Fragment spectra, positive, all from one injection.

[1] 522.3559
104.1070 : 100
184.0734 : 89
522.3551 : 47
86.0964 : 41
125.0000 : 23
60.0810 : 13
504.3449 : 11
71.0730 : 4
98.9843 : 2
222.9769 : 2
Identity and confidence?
[M+H]+ of LPC 18:1, C26H52NO7P (rule-based lipid annotation). Double-bond position and branching are not determined. tR 465 s.
Peaks: 60.0810: C3H10N+; 86.0964: C5H12N+; 104.1070: C5H14NO+; 125.0000: C2H6O4P+; 184.0734: C5H15NO4P+; 504.3449: C26H51NO6P+ (H2O lost); 522.3551: precursor

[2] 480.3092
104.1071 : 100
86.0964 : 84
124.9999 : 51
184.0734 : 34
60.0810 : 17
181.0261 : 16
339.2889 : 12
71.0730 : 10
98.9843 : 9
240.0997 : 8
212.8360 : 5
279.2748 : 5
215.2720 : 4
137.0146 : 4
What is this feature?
Composition C23H47NO7P+; not identified further. Class: Glycerophospholipids. tR 465 s.
Peaks: 60.0810: C3H10N+; 86.0964: C5H12N+; 98.9843: H4O4P+; 104.1071: C5H14NO+; 124.9999: C2H6O4P+; 181.0261: C5H10O5P+; 184.0734: C5H15NO4P+; 240.0997: C8H19NO5P+; 339.2889: C21H39O3+

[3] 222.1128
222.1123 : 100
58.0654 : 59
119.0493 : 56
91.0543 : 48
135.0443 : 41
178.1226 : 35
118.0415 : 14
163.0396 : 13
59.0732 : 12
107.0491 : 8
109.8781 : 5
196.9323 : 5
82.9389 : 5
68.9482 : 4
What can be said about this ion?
Composition C12H16NO3+; not identified further. tR 468 s.
Peaks: 58.0654: C3H8N+; 91.0543: C7H7+; 107.0491: C7H7O+; 118.0415: C8H6O+•; 119.0493: C8H7O+; 135.0443: C8H7O2+ (C4H9NO lost); 163.0396: C9H7O3+ (C3H9N lost); 178.1226: C11H16NO+ (CO2 lost); 222.1123: precursor

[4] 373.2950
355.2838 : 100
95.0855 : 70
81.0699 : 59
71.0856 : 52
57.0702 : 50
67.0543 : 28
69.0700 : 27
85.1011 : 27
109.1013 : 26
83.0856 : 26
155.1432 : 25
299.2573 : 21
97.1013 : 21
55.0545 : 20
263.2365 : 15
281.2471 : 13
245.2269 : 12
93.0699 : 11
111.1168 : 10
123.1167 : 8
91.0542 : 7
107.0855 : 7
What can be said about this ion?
Lipid MG 18:1;O (C21H40O5, [M+H]+); chains and positions are not fixed. tR 469 s.
Peaks: 55.0545: C4H7+; 57.0702: C4H9+; 67.0543: C5H7+; 69.0700: C5H9+; 71.0856: C5H11+; 81.0699: C6H9+; 83.0856: C6H11+; 85.1011: C6H13+; 91.0542: C7H7+; 93.0699: C7H9+; 95.0855: C7H11+; 97.1013: C7H13+; 107.0855: C8H11+; 109.1013: C8H13+; 111.1168: C8H15+; 123.1167: C9H15+; 155.1432: C10H19O+; 245.2269: C18H29+; 263.2365: C18H31O+; 281.2471: C18H33O2+ (C3H8O3 lost); 299.2573: C18H35O3+ (C3H6O2 lost); 355.2838: C21H39O4+ (H2O lost)

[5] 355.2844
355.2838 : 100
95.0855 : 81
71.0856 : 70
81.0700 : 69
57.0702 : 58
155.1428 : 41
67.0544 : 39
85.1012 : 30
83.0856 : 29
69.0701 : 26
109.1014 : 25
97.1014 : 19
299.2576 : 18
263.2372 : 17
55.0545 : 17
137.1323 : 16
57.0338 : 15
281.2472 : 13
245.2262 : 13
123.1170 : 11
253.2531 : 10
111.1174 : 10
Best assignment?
Composition C21H39O4+; not identified further. May be an in-source fragment of scan 4. tR 470 s.
Peaks: 55.0545: C4H7+; 57.0338: C3H5O+; 57.0702: C4H9+; 67.0544: C5H7+; 69.0701: C5H9+; 71.0856: C5H11+; 81.0700: C6H9+; 83.0856: C6H11+; 85.1012: C6H13+; 95.0855: C7H11+; 97.1014: C7H13+; 109.1014: C8H13+; 111.1174: C8H15+; 123.1170: C9H15+; 137.1323: C10H17+; 155.1428: C10H19O+; 245.2262: C18H29+; 253.2531: C17H33O+; 263.2372: C18H31O+ (C3H8O3 lost); 281.2472: C18H33O2+ (C3H6O2 lost); 299.2576: C18H35O3+ (C3H4O lost); 355.2838: precursor

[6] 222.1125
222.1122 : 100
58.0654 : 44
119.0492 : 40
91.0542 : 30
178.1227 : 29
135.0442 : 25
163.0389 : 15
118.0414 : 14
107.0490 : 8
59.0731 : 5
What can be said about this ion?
Composition C12H16NO3+; not identified further. tR 472 s.
Peaks: 58.0654: C3H8N+; 91.0542: C7H7+; 107.0490: C7H7O+; 118.0414: C8H6O+•; 119.0492: C8H7O+; 135.0442: C8H7O2+ (C4H9NO lost); 163.0389: C9H7O3+ (C3H9N lost); 178.1227: C11H16NO+ (CO2 lost); 222.1122: precursor

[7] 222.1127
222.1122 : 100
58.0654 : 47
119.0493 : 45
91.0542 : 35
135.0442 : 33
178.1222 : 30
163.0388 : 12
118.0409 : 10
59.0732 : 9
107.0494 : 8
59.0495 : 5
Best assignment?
Composition C12H16NO3+; not identified further. tR 476 s.
Peaks: 58.0654: C3H8N+; 59.0495: C3H7O+; 91.0542: C7H7+; 107.0494: C7H7O+; 118.0409: C8H6O+•; 119.0493: C8H7O+; 135.0442: C8H7O2+ (C4H9NO lost); 163.0388: C9H7O3+ (C3H9N lost); 178.1222: C11H16NO+ (CO2 lost); 222.1122: precursor

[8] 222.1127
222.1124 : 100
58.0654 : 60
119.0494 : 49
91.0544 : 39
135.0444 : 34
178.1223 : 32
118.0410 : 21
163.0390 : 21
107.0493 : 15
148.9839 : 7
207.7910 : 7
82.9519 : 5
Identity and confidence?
Composition C12H16NO3+; not identified further. tR 480 s.
Peaks: 58.0654: C3H8N+; 91.0544: C7H7+; 107.0493: C7H7O+; 118.0410: C8H6O+•; 119.0494: C8H7O+; 135.0444: C8H7O2+ (C4H9NO lost); 163.0390: C9H7O3+ (C3H9N lost); 178.1223: C11H16NO+ (CO2 lost); 222.1124: precursor

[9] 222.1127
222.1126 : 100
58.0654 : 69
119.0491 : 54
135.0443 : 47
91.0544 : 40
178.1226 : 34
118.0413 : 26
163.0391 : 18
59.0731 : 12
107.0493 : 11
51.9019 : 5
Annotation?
Composition C12H16NO3+; not identified further. tR 483 s.
Peaks: 58.0654: C3H8N+; 91.0544: C7H7+; 107.0493: C7H7O+; 118.0413: C8H6O+•; 119.0491: C8H7O+; 135.0443: C8H7O2+ (C4H9NO lost); 163.0391: C9H7O3+ (C3H9N lost); 178.1226: C11H16NO+ (CO2 lost); 222.1126: precursor

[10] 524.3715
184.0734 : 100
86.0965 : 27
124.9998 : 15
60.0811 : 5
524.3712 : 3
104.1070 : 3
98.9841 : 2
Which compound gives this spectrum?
Lipid: LPC 18:0 (C26H54NO7P, [M+H]+). tR 484 s.
Peaks: 60.0811: C3H10N+; 86.0965: C5H12N+; 124.9998: C2H6O4P+; 184.0734: C5H15NO4P+; 524.3712: precursor

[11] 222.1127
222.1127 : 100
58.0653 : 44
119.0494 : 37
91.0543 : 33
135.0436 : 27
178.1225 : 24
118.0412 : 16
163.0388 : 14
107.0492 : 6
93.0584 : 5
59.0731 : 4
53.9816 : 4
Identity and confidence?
Composition C12H16NO3+; not identified further. tR 490 s.
Peaks: 58.0653: C3H8N+; 91.0543: C7H7+; 107.0492: C7H7O+; 118.0412: C8H6O+•; 119.0494: C8H7O+; 135.0436: C8H7O2+ (C4H9NO lost); 163.0388: C9H7O3+ (C3H9N lost); 178.1225: C11H16NO+ (CO2 lost); 222.1127: precursor

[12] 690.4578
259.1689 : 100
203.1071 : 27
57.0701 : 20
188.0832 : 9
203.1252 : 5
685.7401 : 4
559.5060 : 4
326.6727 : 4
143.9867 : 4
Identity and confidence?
No confident match or formula. tR 490 s.

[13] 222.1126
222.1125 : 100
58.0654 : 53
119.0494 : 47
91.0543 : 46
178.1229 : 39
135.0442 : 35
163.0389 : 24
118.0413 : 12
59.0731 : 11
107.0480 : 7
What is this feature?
Composition C12H16NO3+; not identified further. tR 493 s.
Peaks: 58.0654: C3H8N+; 91.0543: C7H7+; 118.0413: C8H6O+•; 119.0494: C8H7O+; 135.0442: C8H7O2+ (C4H9NO lost); 163.0389: C9H7O3+ (C3H9N lost); 178.1229: C11H16NO+ (CO2 lost); 222.1125: precursor

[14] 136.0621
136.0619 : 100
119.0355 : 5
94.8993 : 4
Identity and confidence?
Composition C5H6N5+; not identified further. tR 504 s.
Peaks: 119.0355: C5H3N4+ (NH3 lost); 136.0619: precursor

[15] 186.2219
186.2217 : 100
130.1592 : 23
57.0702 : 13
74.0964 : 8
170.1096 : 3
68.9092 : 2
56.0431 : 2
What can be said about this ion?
Composition C12H28N+; not identified further. tR 553 s.
Peaks: 57.0702: C4H9+; 74.0964: C4H12N+; 130.1592: C8H20N+ (C4H8 lost); 186.2217: precursor

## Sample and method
Sample origin: Homo sapiens
Acquired on: Q Exactive
Treatment: after Trikafta
Clinical group: cystic fibrosis
Data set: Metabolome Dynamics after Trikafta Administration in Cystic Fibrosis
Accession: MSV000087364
